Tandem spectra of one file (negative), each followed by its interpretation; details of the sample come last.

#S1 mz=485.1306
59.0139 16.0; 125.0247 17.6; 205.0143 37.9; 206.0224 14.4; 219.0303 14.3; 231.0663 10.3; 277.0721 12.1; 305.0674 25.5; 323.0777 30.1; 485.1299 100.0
Likely formula C21H26O13 ([M-H]-, ion C21H25O13-). CE 27.5.
Fragment ions: 59.0139 C2H3O2- | 125.0247 C6H5O3- | 206.0224 C10H6O5-• | 219.0303 C11H7O5- | 231.0663 C13H11O4- | 277.0721 C14H13O6- | 305.0674 C15H13O7- | 323.0777 C15H15O8- | 485.1299 precursor

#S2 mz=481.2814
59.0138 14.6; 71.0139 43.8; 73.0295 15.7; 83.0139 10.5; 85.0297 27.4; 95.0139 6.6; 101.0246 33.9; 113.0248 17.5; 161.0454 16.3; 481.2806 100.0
Likely formula C26H42O8 ([M-H]-, ion C26H41O8-). CE 27.5.
Fragment ions: 59.0138 C2H3O2- | 71.0139 C3H3O2- | 73.0295 C3H5O2- | 83.0139 C4H3O2- | 85.0297 C4H5O2- | 95.0139 C5H3O2- | 101.0246 C4H5O3- | 113.0248 C5H5O3- | 161.0454 C6H9O5- | 481.2806 precursor

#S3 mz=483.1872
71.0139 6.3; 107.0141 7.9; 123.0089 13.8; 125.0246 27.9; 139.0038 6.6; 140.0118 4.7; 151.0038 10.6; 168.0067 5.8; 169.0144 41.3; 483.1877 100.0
Likely formula C23H32O11 ([M-H]-, ion C23H31O11-). CE 27.5.
Candidates for C23H32O11 [M-H]-, with the chance of each: CC(C)(O)C1CC=C(COC2OC(COC(=O)c3cc(O)c(O)c(O)c3)C(O)C(O)C2O)CC1: 0.10 | CC1(C)OC2(C)CCC1CC2OC1OC(COC(=O)c2cc(O)c(O)c(O)c2)C(O)C(O)C1O: 0.06 | none of these: 0.84
Fragment ions: 71.0139 C3H3O2- | 125.0246 C6H5O3- | 140.0118 C6H4O4-• | 168.0067 C7H4O5-• | 169.0144 C7H5O5- | 483.1877 precursor

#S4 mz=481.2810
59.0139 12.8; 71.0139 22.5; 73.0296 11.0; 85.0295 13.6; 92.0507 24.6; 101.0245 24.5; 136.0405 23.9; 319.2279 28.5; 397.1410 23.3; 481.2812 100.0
Composition C26H41O8-; not identified further. CE 27.5.
Fragment ions: 59.0139 C2H3O2- | 71.0139 C3H3O2- | 73.0296 C3H5O2- | 85.0295 C4H5O2- | 101.0245 C4H5O3- | 319.2279 C20H31O3- | 481.2812 precursor

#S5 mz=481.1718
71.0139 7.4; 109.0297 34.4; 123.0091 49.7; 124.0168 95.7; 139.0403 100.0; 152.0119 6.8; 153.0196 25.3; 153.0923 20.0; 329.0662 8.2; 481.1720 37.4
Likely formula C23H30O11 ([M-H]-, ion C23H29O11-). CE 27.5.
Fragment ions: 71.0139 C3H3O2- | 109.0297 C6H5O2- | 124.0168 C6H4O3-• | 139.0403 C7H7O3- | 153.0196 C7H5O4- | 153.0923 C9H13O2- | 481.1720 precursor

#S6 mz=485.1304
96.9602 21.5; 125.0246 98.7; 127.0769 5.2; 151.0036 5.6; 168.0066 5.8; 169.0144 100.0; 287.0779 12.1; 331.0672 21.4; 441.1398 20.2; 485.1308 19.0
Likely formula C21H26O13 ([M-H]-, ion C21H25O13-). CE 27.5.
Fragment ions: 125.0246 C6H5O3- | 127.0769 C7H11O2- | 169.0144 C7H5O5- | 287.0779 C12H15O8- | 331.0672 C13H15O10- | 441.1398 C20H25O11- loss of CO2 | 485.1308 precursor

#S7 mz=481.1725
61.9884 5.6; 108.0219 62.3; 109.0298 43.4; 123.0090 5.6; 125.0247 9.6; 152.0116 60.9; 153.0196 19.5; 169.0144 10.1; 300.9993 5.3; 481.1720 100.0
Likely formula C23H30O11 ([M-H]-, ion C23H29O11-). CE 27.5.
Candidates for C23H30O11 [M-H]-, with the chance of each: CC(C)(O)C1CC=C(C(=O)OCC2OC(Oc3ccc(O)c(C(=O)O)c3)C(O)C(O)C2O)CC1 (in silico): 0.15 | none of these: 0.85
Fragment ions: 108.0219 C6H4O2-• | 109.0298 C6H5O2- | 125.0247 C6H5O3- | 152.0116 C7H4O4-• | 153.0196 C7H5O4- | 169.0144 C7H5O5- | 481.1720 precursor

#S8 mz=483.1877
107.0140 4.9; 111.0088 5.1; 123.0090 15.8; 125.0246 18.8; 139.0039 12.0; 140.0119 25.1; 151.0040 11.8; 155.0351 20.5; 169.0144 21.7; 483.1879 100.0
Likely formula C23H32O11 ([M-H]-, ion C23H31O11-). CE 27.5.
Candidates for C23H32O11 [M-H]-, with the chance of each: CC(C)(O)C1CC=C(COC2OC(COC(=O)c3cc(O)c(O)c(O)c3)C(O)C(O)C2O)CC1: 0.10 | CC1(C)OC2(C)CCC1CC2OC1OC(COC(=O)c2cc(O)c(O)c(O)c2)C(O)C(O)C1O: 0.06 | none of these: 0.84
Fragment ions: 111.0088 C5H3O3- | 125.0246 C6H5O3- | 140.0119 C6H4O4-• | 155.0351 C7H7O4- | 169.0144 C7H5O5- | 483.1879 precursor

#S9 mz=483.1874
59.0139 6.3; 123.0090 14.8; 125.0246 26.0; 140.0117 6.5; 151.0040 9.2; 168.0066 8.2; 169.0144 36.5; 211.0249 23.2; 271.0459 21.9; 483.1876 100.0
Composition C23H31O11-; not identified further. CE 27.5.
Fragment ions: 59.0139 C2H3O2- | 125.0246 C6H5O3- | 140.0117 C6H4O4-• | 168.0066 C7H4O5-• | 169.0144 C7H5O5- | 211.0249 C9H7O6- | 271.0459 C11H11O8- | 483.1876 precursor

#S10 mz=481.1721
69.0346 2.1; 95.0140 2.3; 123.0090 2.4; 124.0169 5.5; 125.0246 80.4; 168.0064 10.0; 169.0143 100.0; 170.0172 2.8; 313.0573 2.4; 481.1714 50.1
Likely formula C23H30O11 ([M-H]-, ion C23H29O11-). CE 27.5.
Fragment ions: 125.0246 C6H5O3- | 168.0064 C7H4O5-• | 169.0143 C7H5O5- | 481.1714 precursor

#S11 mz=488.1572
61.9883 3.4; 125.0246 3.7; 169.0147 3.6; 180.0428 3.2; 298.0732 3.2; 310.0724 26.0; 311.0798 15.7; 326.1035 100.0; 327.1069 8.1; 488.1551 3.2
Likely formula C24H27NO10 ([M-H]-, ion C24H26NO10-). CE 27.5.
Fragment ions: 310.0724 C17H12NO5- | 311.0798 C17H13NO5-• | 326.1035 C18H16NO5- | 488.1551 precursor

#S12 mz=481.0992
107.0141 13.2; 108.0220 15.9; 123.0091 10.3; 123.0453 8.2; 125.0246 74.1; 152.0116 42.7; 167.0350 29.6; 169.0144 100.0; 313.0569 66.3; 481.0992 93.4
Composition C21H21O13-; not identified further. Class: Tannins. CE 27.5.
Fragment ions: 108.0220 C6H4O2-• | 123.0453 C7H7O2- | 125.0246 C6H5O3- | 152.0116 C7H4O4-• | 167.0350 C8H7O4- | 169.0144 C7H5O5- | 313.0569 C13H13O9- | 481.0992 precursor

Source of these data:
Study organism: Persicaria chinensis
Mass spectrometer: Q Exactive
Title: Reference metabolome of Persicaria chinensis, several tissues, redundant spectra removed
